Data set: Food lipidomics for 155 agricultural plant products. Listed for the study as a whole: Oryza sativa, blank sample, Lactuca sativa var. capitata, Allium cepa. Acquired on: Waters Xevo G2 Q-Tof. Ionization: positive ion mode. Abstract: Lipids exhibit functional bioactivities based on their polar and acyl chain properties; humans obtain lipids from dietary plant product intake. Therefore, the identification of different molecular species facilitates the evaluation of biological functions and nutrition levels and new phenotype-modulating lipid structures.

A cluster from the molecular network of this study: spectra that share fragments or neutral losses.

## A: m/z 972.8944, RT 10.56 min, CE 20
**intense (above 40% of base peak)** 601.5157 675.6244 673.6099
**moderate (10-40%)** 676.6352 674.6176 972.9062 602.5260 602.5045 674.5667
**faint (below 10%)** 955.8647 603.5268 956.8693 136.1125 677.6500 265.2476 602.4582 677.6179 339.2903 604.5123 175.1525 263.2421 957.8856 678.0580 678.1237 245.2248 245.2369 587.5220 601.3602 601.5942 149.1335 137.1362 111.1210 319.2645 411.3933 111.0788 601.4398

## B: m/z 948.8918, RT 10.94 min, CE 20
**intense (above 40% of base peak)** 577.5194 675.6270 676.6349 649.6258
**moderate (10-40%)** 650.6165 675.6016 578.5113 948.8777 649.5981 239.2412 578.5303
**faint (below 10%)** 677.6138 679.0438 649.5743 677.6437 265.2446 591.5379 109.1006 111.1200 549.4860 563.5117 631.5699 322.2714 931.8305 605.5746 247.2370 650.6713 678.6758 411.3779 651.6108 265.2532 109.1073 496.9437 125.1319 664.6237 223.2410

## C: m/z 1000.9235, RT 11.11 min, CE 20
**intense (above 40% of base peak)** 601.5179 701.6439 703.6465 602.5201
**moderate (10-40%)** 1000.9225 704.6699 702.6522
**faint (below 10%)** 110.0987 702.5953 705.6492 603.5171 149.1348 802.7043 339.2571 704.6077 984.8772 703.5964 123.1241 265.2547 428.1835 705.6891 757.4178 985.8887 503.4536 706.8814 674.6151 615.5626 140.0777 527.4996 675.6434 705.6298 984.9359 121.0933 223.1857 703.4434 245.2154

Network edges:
C vs A: delta m/z 28.0291, +C2H4
A vs B: delta m/z 24.0026, +C2

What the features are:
A: triacylglycerol; TG 59:3; C62H114O6; [M+NH4]+.
C: Ion formula C64H122NO6+; adduct and structure open. Class: Glycerolipids.
B: Ion formula C60H118NO6+; adduct and structure open.
